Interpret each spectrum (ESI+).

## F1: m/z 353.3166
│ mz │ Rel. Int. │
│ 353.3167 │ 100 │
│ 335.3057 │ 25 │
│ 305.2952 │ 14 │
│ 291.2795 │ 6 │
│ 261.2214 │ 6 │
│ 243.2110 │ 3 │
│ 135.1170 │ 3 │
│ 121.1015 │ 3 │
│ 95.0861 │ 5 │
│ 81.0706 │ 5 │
Ion formula probably C21H41N2O2+. (p = 0.78). Elutes at 8.8 min.
Peaks:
  81.0706 = C6H9+
  95.0861 = C7H11+
  121.1015 = C9H13+
  135.1170 = C10H15+
  243.2110 = C18H27+
  261.2214 = C18H29O+ (C3H12N2O lost)
  291.2795 = C19H35N2+ (C2H6O2 lost)
  305.2952 = C20H37N2+ (CH4O2 lost)
  335.3057 = C21H39N2O+ (H2O lost)
  353.3167 = C21H41N2O2+ precursor

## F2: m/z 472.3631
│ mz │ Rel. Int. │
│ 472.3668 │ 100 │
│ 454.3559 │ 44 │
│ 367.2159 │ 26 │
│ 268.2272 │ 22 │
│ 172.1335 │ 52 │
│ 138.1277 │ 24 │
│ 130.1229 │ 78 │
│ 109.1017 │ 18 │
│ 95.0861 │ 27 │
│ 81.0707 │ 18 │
Formula C26H49NO6 ([M+H]+), rings plus double bonds: 3. No structure assigned. Elutes at 7.9 min.
Peaks:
  81.0707 = C6H9+
  95.0861 = C7H11+
  109.1017 = C8H13+
  130.1229 = C7H16NO+
  138.1277 = C9H16N+
  172.1335 = C9H18NO2+
  268.2272 = C16H30NO2+
  454.3559 = C26H48NO5+ (H2O lost)
  472.3668 = C26H50NO6+ precursor

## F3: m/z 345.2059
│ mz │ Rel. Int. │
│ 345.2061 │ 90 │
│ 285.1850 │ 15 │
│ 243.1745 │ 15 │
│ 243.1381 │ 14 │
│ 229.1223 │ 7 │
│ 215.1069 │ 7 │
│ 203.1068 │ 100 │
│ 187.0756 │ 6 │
C21H29O4+; most likely C21H28O4 as [M+H]+. No structure assigned. Class: Prenol lipids. (p = 0.99). Elutes at 8.5 min.
Peaks:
  187.0756 = C12H11O2+
  203.1068 = C13H15O2+
  215.1069 = C14H15O2+
  229.1223 = C15H17O2+
  243.1381 = C16H19O2+
  243.1745 = C17H23O+
  285.1850 = C19H25O2+ (C2H4O2 lost)
  345.2061 = C21H29O4+ precursor
Chance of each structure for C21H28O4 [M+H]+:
  COC(=O)C1(C)CCCC2(C)c3cc(O)c(C(C)C)cc3C(=O)CC12: 0.13
  COC(=O)C1(C)CCCC2(C)c3cc(OC)c(C(C)=O)cc3CCC12: 0.10
  COC(=O)C1(C)CCCC2(C)c3ccc(C(C)C)cc3OC(=O)CC12: 0.05
  not listed: 0.72

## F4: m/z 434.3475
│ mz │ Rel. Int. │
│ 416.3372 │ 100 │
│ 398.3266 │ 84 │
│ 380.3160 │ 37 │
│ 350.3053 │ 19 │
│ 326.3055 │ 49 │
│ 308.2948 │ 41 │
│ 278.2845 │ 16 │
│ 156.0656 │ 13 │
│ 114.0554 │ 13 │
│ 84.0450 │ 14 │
C23H48NO6+; most likely C23H47NO6 as [M+H]+. No structure assigned. (p = 0.99). Elutes at 8.7 min.
Peaks:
  84.0450 = C4H6NO+
  114.0554 = C5H8NO2+
  156.0656 = C7H10NO3+
  308.2948 = C20H38NO+
  326.3055 = C20H40NO2+
  350.3053 = C22H40NO2+ (CH8O4 lost)
  380.3160 = C23H42NO3+ (3 H2O lost)
  398.3266 = C23H44NO4+ (2 H2O lost)
  416.3372 = C23H46NO5+ (H2O lost)

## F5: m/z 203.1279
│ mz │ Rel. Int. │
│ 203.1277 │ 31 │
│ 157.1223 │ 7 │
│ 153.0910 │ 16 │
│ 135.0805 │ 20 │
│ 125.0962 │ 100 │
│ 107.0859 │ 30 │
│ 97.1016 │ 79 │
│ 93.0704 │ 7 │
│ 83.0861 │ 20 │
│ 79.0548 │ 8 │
Ion formula C10H19O4+; adduct and structure open. Possibly formed in the source. (p = 1.00). Elutes at 7.6 min.
Peaks:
  79.0548 = C6H7+
  83.0861 = C6H11+
  93.0704 = C7H9+
  97.1016 = C7H13+
  107.0859 = C8H11+ (C2H8O4 lost)
  125.0962 = C8H13O+ (C2H6O3 lost)
  135.0805 = C9H11O+ (CH8O3 lost)
  153.0910 = C9H13O2+ (CH6O2 lost)
  157.1223 = C9H17O2+ (CH2O2 lost)
  203.1277 = C10H19O4+ precursor

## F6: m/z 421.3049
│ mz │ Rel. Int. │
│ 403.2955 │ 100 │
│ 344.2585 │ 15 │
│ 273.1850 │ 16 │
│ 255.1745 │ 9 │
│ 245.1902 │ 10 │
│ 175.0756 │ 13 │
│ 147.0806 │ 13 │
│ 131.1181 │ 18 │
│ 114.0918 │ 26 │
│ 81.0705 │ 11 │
C24H41N2O4+; most likely C24H40N2O4 as [M+H]+. No structure assigned. (p = 0.81). Elutes at 7.8 min.
Peaks:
  81.0705 = C6H9+
  114.0918 = C6H12NO+
  131.1181 = C6H15N2O+
  147.0806 = C10H11O+
  175.0756 = C11H11O2+
  245.1902 = C17H25O+
  273.1850 = C18H25O2+
  344.2585 = C22H34NO2+ (C2H7NO2 lost)
  403.2955 = C24H39N2O3+ (H2O lost)

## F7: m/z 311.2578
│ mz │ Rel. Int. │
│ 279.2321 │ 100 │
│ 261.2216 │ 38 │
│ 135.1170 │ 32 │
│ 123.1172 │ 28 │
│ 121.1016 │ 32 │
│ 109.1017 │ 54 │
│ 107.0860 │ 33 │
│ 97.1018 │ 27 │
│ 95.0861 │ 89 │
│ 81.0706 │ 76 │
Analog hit: FA 18:2;O | [M+H]+ | delta +14.0157 | +CH2. (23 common, 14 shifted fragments) Likely C19H34O3, observed as [M+H]+. Reads as one more CH2 (methylated form or homolog). The formula is firmer than the structure. Elutes at 9.3 min.
Peaks:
  81.0706 = C6H9+
  95.0861 = C7H11+
  97.1018 = C7H13+
  107.0860 = C8H11+
  109.1017 = C8H13+
  121.1016 = C9H13+
  123.1172 = C9H15+
  135.1170 = C10H15+
  261.2216 = C18H29O+ (CH6O2 lost)
  279.2321 = C18H31O2+ (CH4O lost)

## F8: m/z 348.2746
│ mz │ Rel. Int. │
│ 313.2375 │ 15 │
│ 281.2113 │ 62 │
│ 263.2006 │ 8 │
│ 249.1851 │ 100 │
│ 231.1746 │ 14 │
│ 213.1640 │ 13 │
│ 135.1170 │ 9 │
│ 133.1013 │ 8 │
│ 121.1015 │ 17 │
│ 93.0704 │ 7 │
C18H38NO5+; most likely C18H34O5 as [M+NH4]+. No structure assigned. Class: Fatty Acyls. (p = 0.95). Elutes at 9.1 min.
Peaks:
  93.0704 = C7H9+
  121.1015 = C9H13+
  133.1013 = C10H13+
  135.1170 = C10H15+
  231.1746 = C16H23O+
  249.1851 = C16H25O2+ (C2H13NO3 lost)
  263.2006 = C17H27O2+ (CH11NO3 lost)
  281.2113 = C17H29O3+ (CH9NO2 lost)
  313.2375 = C18H33O4+ (H2O + NH3 lost)
Chance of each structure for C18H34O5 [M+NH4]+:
  COC(=O)CCCCCCCC(O)CCCCCCC(=O)OC (in silico): 0.11
  COC(=O)CCCCCCCCC(O)CCCCCC(=O)OC (in silico): 0.03
  not listed: 0.86

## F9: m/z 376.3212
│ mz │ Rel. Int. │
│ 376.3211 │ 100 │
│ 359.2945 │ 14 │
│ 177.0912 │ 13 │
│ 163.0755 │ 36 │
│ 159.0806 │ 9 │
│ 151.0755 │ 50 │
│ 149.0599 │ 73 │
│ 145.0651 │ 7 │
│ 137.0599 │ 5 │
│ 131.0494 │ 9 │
Ion formula C24H42NO2+; adduct and structure open. (p = 1.00). Elutes at 9.2 min.
Peaks:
  131.0494 = C9H7O+
  137.0599 = C8H9O2+
  145.0651 = C10H9O+
  149.0599 = C9H9O2+
  151.0755 = C9H11O2+
  159.0806 = C11H11O+
  163.0755 = C10H11O2+
  177.0912 = C11H13O2+
  359.2945 = C24H39O2+ (NH3 lost)
  376.3211 = C24H42NO2+ precursor

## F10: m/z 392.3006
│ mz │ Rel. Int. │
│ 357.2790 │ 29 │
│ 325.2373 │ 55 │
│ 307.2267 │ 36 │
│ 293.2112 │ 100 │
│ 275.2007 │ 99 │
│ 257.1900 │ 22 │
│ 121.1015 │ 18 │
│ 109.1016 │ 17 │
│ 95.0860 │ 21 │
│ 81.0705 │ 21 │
C20H42NO6+; most likely C20H38O6 as [M+NH4]+. No structure assigned. Class: Fatty Acyls. (p = 0.98). Elutes at 8.6 min.
Peaks:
  81.0705 = C6H9+
  95.0860 = C7H11+
  109.1016 = C8H13+
  121.1015 = C9H13+
  275.2007 = C18H27O2+
  293.2112 = C18H29O3+ (C2H13NO3 lost)
  307.2267 = C19H31O3+ (CH11NO3 lost)
  325.2373 = C19H33O4+ (CH9NO2 lost)
Chance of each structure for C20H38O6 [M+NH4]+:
  Dimethyl (+/-)-phloionate, COC(=O)CCCCCCCC(O)C(O)CCCCCCCC(=O)OC: 0.20
  not listed: 0.80

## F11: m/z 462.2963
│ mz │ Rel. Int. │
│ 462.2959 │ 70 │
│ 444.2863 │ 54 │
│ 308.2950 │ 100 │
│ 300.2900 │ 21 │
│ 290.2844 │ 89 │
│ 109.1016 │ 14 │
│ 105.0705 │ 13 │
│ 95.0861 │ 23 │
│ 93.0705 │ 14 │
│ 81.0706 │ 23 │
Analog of LPE O-18:2; mass difference -2.0157, -H2. (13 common, 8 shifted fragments) Likely C23H44NO6P, observed as [M+H]+. Treat the relationship as a lead only. Elutes at 9.1 min.
Peaks:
  81.0706 = C6H9+
  93.0705 = C7H9+
  95.0861 = C7H11+
  105.0705 = C8H9+
  109.1016 = C8H13+
  290.2844 = C20H36N+
  308.2950 = C20H38NO+
  462.2959 = C23H45NO6P+ precursor

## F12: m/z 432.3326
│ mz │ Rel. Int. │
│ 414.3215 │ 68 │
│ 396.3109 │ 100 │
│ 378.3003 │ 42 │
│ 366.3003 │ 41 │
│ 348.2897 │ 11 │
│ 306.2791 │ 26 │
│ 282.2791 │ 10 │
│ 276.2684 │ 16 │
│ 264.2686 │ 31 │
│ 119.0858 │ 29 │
C23H46NO6+; most likely C23H45NO6 as [M+H]+. No structure assigned. (p = 0.78). Elutes at 8.5 min.
Peaks:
  119.0858 = C9H11+
  264.2686 = C18H34N+
  282.2791 = C18H36NO+
  306.2791 = C20H36NO+
  348.2897 = C22H38NO2+ (CH8O4 lost)
  366.3003 = C22H40NO3+ (CH6O3 lost)
  378.3003 = C23H40NO3+ (3 H2O lost)
  396.3109 = C23H42NO4+ (2 H2O lost)
  414.3215 = C23H44NO5+ (H2O lost)

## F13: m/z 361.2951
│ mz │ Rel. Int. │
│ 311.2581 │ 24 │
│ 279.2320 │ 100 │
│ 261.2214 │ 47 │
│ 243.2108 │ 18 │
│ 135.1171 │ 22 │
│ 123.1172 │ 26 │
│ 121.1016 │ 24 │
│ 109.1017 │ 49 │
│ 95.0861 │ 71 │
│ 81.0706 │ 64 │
C20H41O5+; most likely C20H40O5 as [M+H]+. No structure assigned. Class: Fatty Acyls. (p = 0.99). Elutes at 8.5 min.
Peaks:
  81.0706 = C6H9+
  95.0861 = C7H11+
  109.1017 = C8H13+
  121.1016 = C9H13+
  123.1172 = C9H15+
  135.1171 = C10H15+
  243.2108 = C18H27+
  261.2214 = C18H29O+
  279.2320 = C18H31O2+ (C2H10O3 lost)
  311.2581 = C19H35O3+ (CH6O2 lost)

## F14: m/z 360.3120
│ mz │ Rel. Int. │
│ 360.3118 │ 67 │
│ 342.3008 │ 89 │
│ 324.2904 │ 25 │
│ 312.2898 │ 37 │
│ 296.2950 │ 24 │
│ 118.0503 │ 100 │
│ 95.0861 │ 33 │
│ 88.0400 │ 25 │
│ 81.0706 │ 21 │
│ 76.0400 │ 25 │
C20H42NO4+; most likely C20H41NO4 as [M+H]+. No structure assigned. (p = 0.71). Elutes at 9.1 min.
Peaks:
  76.0400 = C2H6NO2+
  81.0706 = C6H9+
  88.0400 = C3H6NO2+
  95.0861 = C7H11+
  118.0503 = C4H8NO3+
  296.2950 = C19H38NO+ (CH2O2 + H2O lost)
  312.2898 = C19H38NO2+ (CH4O2 lost)
  324.2904 = C20H38NO2+ (2 H2O lost)
  342.3008 = C20H40NO3+ (H2O lost)
  360.3118 = C20H42NO4+ precursor

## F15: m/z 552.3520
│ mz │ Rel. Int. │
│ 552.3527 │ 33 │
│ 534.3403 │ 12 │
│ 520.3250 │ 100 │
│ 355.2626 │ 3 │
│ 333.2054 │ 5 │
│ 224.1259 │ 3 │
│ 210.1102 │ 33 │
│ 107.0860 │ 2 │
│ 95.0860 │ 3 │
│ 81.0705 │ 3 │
C28H51NNaO8+; most likely C28H51NO8 as [M+Na]+. No structure assigned. (p = 0.94). Elutes at 8.5 min.
Peaks:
  210.1102 = C9H17NNaO3+
  333.2054 = C18H30NaO4+
  520.3250 = C27H47NNaO7+ (CH4O lost)
  534.3403 = C28H49NNaO7+ (H2O lost)
  552.3527 = C28H51NNaO8+ precursor

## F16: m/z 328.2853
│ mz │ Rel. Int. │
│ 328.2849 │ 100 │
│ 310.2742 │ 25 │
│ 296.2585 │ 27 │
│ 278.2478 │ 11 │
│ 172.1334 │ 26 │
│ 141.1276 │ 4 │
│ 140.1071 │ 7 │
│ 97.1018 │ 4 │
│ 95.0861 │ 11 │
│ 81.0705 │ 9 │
C19H38NO3+; most likely C19H37NO3 as [M+H]+. No structure assigned. (p = 0.82). Elutes at 7.7 min.
Peaks:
  81.0705 = C6H9+
  95.0861 = C7H11+
  97.1018 = C7H13+
  140.1071 = C8H14NO+
  141.1276 = C9H17O+
  172.1334 = C9H18NO2+
  278.2478 = C18H32NO+ (CH6O2 lost)
  296.2585 = C18H34NO2+ (CH4O lost)
  310.2742 = C19H36NO2+ (H2O lost)
  328.2849 = C19H38NO3+ precursor

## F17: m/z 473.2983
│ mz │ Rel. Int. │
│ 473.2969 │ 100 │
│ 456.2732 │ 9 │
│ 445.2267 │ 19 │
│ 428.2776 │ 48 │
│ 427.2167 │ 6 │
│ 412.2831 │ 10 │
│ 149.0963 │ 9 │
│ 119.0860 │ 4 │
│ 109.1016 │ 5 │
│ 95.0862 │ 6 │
Ion formula C25H42N2NaO5+; adduct and structure open. Another ion of the same compound would help confirm this. (p = 0.93). Elutes at 8.2 min.
Peaks:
  95.0862 = C7H11+
  109.1016 = C8H13+
  119.0860 = C9H11+
  149.0963 = C10H13O+
  412.2831 = C24H39NNaO3+ (CH3NO2 lost)
  428.2776 = C24H39NNaO4+ (CH3NO lost)
  456.2732 = C25H39NNaO5+ (NH3 lost)
  473.2969 = C25H42N2NaO5+ precursor

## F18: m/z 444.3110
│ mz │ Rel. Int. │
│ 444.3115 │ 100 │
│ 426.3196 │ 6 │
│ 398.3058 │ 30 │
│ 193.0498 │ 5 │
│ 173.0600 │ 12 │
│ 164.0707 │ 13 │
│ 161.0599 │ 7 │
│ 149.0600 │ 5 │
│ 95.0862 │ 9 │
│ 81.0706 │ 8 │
Ion formula probably C27H42NO4+. (p = 0.80). Elutes at 9.0 min.
Peaks:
  81.0706 = C6H9+
  95.0862 = C7H11+
  149.0600 = C9H9O2+
  161.0599 = C10H9O2+
  164.0707 = C9H10NO2+
  173.0600 = C11H9O2+
  193.0498 = C10H9O4+
  398.3058 = C26H40NO2+ (CH2O2 lost)
  444.3115 = C27H42NO4+ precursor

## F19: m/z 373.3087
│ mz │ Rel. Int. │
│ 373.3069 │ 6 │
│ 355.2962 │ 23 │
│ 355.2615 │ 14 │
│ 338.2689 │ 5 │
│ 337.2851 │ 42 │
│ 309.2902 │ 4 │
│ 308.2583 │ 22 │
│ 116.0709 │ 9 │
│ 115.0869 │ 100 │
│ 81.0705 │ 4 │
C20H41N2O4+; most likely C20H40N2O4 as [M+H]+. No structure assigned. Class: Carboxylic acids and derivatives. (p = 0.95). Elutes at 7.7 min.
Peaks:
  115.0869 = C5H11N2O+
  116.0709 = C5H10NO2+
  308.2583 = C19H34NO2+ (CH7NO2 lost)
  309.2902 = C19H37N2O+ (CH2O2 + H2O lost)
  337.2851 = C20H37N2O2+ (2 H2O lost)
  338.2689 = C20H36NO3+ (H2O + NH3 lost)
  355.2962 = C20H39N2O3+ (H2O lost)
  373.3069 = C20H41N2O4+ precursor

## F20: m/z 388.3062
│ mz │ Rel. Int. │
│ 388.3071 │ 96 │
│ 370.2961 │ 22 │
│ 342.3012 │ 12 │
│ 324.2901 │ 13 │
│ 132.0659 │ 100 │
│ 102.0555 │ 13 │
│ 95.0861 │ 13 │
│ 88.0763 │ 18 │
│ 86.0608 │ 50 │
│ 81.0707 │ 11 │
C21H42NO5+; most likely C21H41NO5 as [M+H]+. No structure assigned. (p = 0.81). Elutes at 8.3 min.
Peaks:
  81.0707 = C6H9+
  86.0608 = C4H8NO+
  88.0763 = C4H10NO+
  95.0861 = C7H11+
  102.0555 = C4H8NO2+
  132.0659 = C5H10NO3+
  324.2901 = C20H38NO2+ (CH2O2 + H2O lost)
  342.3012 = C20H40NO3+ (CH2O2 lost)
  370.2961 = C21H40NO4+ (H2O lost)
  388.3071 = C21H42NO5+ precursor

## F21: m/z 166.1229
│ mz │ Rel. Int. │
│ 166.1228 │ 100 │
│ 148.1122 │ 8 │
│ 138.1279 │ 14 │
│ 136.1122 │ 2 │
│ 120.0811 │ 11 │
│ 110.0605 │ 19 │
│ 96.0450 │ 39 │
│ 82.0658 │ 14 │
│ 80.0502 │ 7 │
Ion formula C10H16NO+; adduct and structure open. (p = 1.00). Elutes at 7.8 min.
Peaks:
  80.0502 = C5H6N+ (C5H10O lost)
  82.0658 = C5H8N+ (C5H8O lost)
  96.0450 = C5H6NO+ (C5H10 lost)
  110.0605 = C6H8NO+ (C4H8 lost)
  120.0811 = C8H10N+ (C2H6O lost)
  136.1122 = C9H14N+ (CH2O lost)
  138.1279 = C9H16N+ (CO lost)
  148.1122 = C10H14N+ (H2O lost)
  166.1228 = C10H16NO+ precursor

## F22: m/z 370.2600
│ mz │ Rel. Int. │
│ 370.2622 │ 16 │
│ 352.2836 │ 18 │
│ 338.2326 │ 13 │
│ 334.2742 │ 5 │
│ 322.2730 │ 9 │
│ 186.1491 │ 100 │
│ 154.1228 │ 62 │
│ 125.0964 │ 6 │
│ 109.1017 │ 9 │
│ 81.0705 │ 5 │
C20H36NO5+; most likely C20H35NO5 as [M+H]+. No structure assigned. (p = 0.96). Elutes at 8.5 min.
Peaks:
  81.0705 = C6H9+
  109.1017 = C8H13+
  125.0964 = C8H13O+
  154.1228 = C9H16NO+
  186.1491 = C10H20NO2+
  338.2326 = C19H32NO4+ (CH4O lost)
  370.2622 = C20H36NO5+ precursor
Chance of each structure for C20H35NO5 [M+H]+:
  COC(=O)CC1(CNC(=O)CCCCCCCCC(=O)O)CCCCC1 (in silico): 0.12
  not listed: 0.88

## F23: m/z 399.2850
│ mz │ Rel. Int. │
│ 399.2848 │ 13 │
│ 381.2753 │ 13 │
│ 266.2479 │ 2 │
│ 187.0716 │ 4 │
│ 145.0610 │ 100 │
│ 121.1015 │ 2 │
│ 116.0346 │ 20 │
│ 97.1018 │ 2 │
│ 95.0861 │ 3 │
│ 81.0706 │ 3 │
Ion formula C21H39N2O5+; adduct and structure open. (p = 0.92). Elutes at 9.0 min.
Peaks:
  116.0346 = C4H6NO3+
  145.0610 = C5H9N2O3+
  187.0716 = C7H11N2O4+
  381.2753 = C21H37N2O4+ (H2O lost)
  399.2848 = C21H39N2O5+ precursor

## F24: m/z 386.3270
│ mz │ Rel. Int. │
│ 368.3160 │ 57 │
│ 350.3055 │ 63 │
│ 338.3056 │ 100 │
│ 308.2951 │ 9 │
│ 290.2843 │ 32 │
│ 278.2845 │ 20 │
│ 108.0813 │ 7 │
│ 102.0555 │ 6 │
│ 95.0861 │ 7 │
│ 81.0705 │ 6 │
Ion formula C22H44NO4+; adduct and structure open. (p = 0.99). Elutes at 9.3 min.
Peaks:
  81.0705 = C6H9+
  95.0861 = C7H11+
  102.0555 = C4H8NO2+
  108.0813 = C7H10N+
  278.2845 = C19H36N+
  290.2843 = C20H36N+ (C2H8O4 lost)
  308.2951 = C20H38NO+ (C2H6O3 lost)
  338.3056 = C21H40NO2+ (CH4O2 lost)
  350.3055 = C22H40NO2+ (2 H2O lost)
  368.3160 = C22H42NO3+ (H2O lost)

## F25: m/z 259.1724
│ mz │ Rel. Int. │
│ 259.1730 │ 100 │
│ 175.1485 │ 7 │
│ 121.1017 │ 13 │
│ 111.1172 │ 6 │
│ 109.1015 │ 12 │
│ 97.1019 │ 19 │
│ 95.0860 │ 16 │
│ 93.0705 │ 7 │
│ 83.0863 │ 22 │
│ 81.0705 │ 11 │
Ion formula C14H27O2S+; adduct and structure open. (p = 0.97). Elutes at 8.3 min.
Peaks:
  81.0705 = C6H9+
  83.0863 = C6H11+
  93.0705 = C7H9+
  95.0860 = C7H11+
  97.1019 = C7H13+
  109.1015 = C8H13+
  111.1172 = C8H15+
  121.1017 = C9H13+
  175.1485 = C13H19+ (CH8O2S lost)
  259.1730 = C14H27O2S+ precursor

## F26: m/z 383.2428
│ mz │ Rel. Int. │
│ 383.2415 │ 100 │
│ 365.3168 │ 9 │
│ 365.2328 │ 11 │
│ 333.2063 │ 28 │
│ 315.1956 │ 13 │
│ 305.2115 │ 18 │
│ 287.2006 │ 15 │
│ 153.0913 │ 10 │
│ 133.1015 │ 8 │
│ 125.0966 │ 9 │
Precursor ion composition C21H35O6+; no structure assigned. Elutes at 8.0 min.
Peaks:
  125.0966 = C8H13O+
  133.1015 = C10H13+
  153.0913 = C9H13O2+
  287.2006 = C19H27O2+ (C2H8O4 lost)
  305.2115 = C19H29O3+ (C2H6O3 lost)
  315.1956 = C20H27O3+ (CH8O3 lost)
  333.2063 = C20H29O4+ (CH6O2 lost)
  365.2328 = C21H33O5+ (H2O lost)
  383.2415 = C21H35O6+ precursor

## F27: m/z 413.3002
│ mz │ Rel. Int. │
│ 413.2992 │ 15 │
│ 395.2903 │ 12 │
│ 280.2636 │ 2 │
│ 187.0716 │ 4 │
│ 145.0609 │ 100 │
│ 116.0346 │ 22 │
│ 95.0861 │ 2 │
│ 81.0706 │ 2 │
Ion formula probably C22H41N2O5+. Another ion of the same compound would help confirm this. (p = 0.56). Elutes at 9.3 min.
Peaks:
  116.0346 = C4H6NO3+
  145.0609 = C5H9N2O3+
  395.2903 = C22H39N2O4+ (H2O lost)
  413.2992 = C22H41N2O5+ precursor

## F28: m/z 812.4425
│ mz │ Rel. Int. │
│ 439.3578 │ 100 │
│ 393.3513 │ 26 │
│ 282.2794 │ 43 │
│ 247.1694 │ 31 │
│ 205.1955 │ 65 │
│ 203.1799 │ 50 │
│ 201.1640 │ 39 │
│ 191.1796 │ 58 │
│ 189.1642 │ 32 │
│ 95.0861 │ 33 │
Ion formula C41H66NO15+; adduct and structure open. Class: Prenol lipids. (p = 0.95). Elutes at 8.7 min.
Peaks:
  95.0861 = C7H11+
  189.1642 = C14H21+
  191.1796 = C14H23+
  201.1640 = C15H21+
  203.1799 = C15H23+
  205.1955 = C15H25+
  247.1694 = C16H23O2+
  282.2794 = C18H36NO+
  393.3513 = C29H45+
  439.3578 = C30H47O2+

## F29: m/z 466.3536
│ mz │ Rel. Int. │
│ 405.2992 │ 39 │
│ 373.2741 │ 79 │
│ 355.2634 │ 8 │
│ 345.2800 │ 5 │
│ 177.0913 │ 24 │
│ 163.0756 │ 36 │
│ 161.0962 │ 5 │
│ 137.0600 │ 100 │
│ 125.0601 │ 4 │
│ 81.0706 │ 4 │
Level 4: C27H48NO5+. Elutes at 9.0 min.
Peaks:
  137.0600 = C8H9O2+
  161.0962 = C11H13O+
  163.0756 = C10H11O2+
  177.0913 = C11H13O2+
  345.2800 = C23H37O2+
  355.2634 = C24H35O2+
  373.2741 = C24H37O3+ (C3H11NO2 lost)
  405.2992 = C25H41O4+ (C2H7NO lost)

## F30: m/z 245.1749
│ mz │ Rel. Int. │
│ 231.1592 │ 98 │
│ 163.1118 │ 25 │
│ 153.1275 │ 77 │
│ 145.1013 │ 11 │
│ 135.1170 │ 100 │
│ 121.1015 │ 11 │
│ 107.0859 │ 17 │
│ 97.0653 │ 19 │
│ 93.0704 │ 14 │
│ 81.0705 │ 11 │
C13H25O4+; most likely C13H24O4 as [M+H]+. No structure assigned. Class: Fatty Acyls. (p = 1.00). Elutes at 9.1 min.
Peaks:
  81.0705 = C6H9+
  93.0704 = C7H9+
  97.0653 = C6H9O+
  107.0859 = C8H11+
  121.1015 = C9H13+
  135.1170 = C10H15+
  145.1013 = C11H13+
  153.1275 = C10H17O+ (C3H8O3 lost)
  163.1118 = C11H15O+ (C2H10O3 lost)
  231.1592 = C12H23O4+ (CH2 lost)
Chance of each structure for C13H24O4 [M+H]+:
  Dimethyl undecanedioate, COC(=O)CCCCCCCCCC(=O)OC: 0.14
  12-methoxy-12-oxododecanoic acid, COC(=O)CCCCCCCCCCC(=O)O: 0.04
  not listed: 0.82

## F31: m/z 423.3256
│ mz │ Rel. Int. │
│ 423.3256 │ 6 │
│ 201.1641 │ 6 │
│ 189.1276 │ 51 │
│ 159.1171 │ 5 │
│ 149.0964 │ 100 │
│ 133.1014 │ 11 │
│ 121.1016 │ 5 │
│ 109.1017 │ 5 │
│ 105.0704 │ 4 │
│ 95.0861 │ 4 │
Ion formula C29H43O2+; adduct and structure open. Class: Prenol lipids. (p = 0.99). Elutes at 8.3 min.
Peaks:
  109.1017 = C8H13+
  121.1016 = C9H13+
  133.1014 = C10H13+
  149.0964 = C10H13O+
  159.1171 = C12H15+
  189.1276 = C13H17O+
  201.1641 = C15H21+
  423.3256 = C29H43O2+ precursor

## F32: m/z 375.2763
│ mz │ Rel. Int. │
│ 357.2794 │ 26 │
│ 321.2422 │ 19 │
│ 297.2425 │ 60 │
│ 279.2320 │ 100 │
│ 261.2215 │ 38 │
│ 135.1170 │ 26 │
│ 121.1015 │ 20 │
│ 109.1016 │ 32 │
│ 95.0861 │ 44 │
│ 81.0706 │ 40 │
C20H39O6+; most likely C20H38O6 as [M+H]+. No structure assigned. Class: Fatty Acyls. (p = 0.98). Elutes at 7.8 min.
Peaks:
  81.0706 = C6H9+
  95.0861 = C7H11+
  109.1016 = C8H13+
  121.1015 = C9H13+
  135.1170 = C10H15+
  261.2215 = C18H29O+
  279.2320 = C18H31O2+ (C2H8O4 lost)
  297.2425 = C18H33O3+ (C2H6O3 lost)
  321.2422 = C20H33O3+ (3 H2O lost)

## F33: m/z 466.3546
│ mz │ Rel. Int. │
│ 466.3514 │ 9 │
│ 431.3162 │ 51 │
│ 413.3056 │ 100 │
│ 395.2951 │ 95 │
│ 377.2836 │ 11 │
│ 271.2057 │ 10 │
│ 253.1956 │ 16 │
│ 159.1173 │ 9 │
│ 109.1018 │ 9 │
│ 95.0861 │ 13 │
Ion formula C27H48NO5+; adduct and structure open. (p = 1.00). Elutes at 8.0 min.
Peaks:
  95.0861 = C7H11+
  109.1018 = C8H13+
  159.1173 = C12H15+
  253.1956 = C19H25+
  377.2836 = C27H37O+ (H11NO4 lost)
  395.2951 = C27H39O2+ (H9NO3 lost)
  413.3056 = C27H41O3+ (2 H2O + NH3 lost)
  431.3162 = C27H43O4+ (H2O + NH3 lost)
  466.3514 = C27H48NO5+ precursor

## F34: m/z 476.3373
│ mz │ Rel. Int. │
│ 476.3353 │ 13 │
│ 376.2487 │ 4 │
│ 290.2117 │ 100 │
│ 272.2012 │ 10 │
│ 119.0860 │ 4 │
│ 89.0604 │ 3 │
Level 4: C28H46NO5+. Elutes at 8.4 min.
Peaks:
  119.0860 = C9H11+
  272.2012 = C18H26NO+
  290.2117 = C18H28NO2+
  376.2487 = C22H34NO4+
  476.3353 = C28H46NO5+ precursor

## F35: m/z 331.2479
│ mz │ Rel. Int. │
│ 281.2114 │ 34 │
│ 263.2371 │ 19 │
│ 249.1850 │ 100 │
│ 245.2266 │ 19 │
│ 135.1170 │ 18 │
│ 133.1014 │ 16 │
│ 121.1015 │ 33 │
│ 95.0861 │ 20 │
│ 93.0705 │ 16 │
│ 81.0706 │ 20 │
C18H35O5+; most likely C18H34O5 as [M+H]+. No structure assigned. Class: Fatty Acyls. (p = 0.98). Elutes at 9.1 min.
Peaks:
  81.0706 = C6H9+
  93.0705 = C7H9+
  95.0861 = C7H11+
  121.1015 = C9H13+
  133.1014 = C10H13+
  135.1170 = C10H15+
  249.1850 = C16H25O2+ (C2H10O3 lost)
  281.2114 = C17H29O3+ (CH6O2 lost)
Chance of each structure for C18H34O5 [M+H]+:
  COC(=O)CCCCCCCC(O)CCCCCCC(=O)OC (in silico): 0.12
  not listed: 0.88

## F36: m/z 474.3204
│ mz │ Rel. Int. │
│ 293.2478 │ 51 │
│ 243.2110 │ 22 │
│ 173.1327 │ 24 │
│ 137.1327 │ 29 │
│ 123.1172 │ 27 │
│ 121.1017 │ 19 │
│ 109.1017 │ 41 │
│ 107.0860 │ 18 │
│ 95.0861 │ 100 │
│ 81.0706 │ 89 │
Ion formula C28H44NO5+; adduct and structure open. (p = 0.98). Elutes at 9.3 min.
Peaks:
  81.0706 = C6H9+
  95.0861 = C7H11+
  107.0860 = C8H11+
  109.1017 = C8H13+
  121.1017 = C9H13+
  123.1172 = C9H15+
  137.1327 = C10H17+
  173.1327 = C13H17+
  243.2110 = C18H27+
  293.2478 = C19H33O2+

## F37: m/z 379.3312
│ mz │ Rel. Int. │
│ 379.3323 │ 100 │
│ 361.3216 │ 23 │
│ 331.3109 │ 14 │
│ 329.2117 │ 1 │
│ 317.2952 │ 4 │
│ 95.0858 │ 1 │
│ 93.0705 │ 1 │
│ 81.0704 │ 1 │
Ion formula C23H43N2O2+; adduct and structure open. (p = 1.00). Elutes at 9.0 min.
Peaks:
  317.2952 = C21H37N2+ (C2H6O2 lost)
  331.3109 = C22H39N2+ (CH4O2 lost)
  361.3216 = C23H41N2O+ (H2O lost)
  379.3323 = C23H43N2O2+ precursor

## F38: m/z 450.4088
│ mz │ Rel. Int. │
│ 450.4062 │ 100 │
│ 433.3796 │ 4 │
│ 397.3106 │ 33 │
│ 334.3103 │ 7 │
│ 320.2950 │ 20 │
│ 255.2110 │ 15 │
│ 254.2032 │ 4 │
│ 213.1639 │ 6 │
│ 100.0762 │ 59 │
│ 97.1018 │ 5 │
C27H52N3O2+; most likely C27H51N3O2 as [M+H]+. No structure assigned. (p = 0.90). Elutes at 8.8 min.
Peaks:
  97.1018 = C7H13+
  100.0762 = C5H10NO+
  213.1639 = C16H21+
  320.2950 = C21H38NO+
  334.3103 = C22H40NO+
  433.3796 = C27H49N2O2+ (NH3 lost)
  450.4062 = C27H52N3O2+ precursor
Chance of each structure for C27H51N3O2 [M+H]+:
  CCCCCC=CCC=CCCCCCCCC(=O)NCCCCNCCCNC(C)=O (in silico): 0.08
  not listed: 0.92

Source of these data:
Source: Mus musculus
MS platform: Q Exactive
Preparation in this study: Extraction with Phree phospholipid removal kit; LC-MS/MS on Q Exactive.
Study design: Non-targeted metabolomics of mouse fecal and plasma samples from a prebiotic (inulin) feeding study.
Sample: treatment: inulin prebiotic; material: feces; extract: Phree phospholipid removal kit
Project: Plasma and Fecal Samples
Accession: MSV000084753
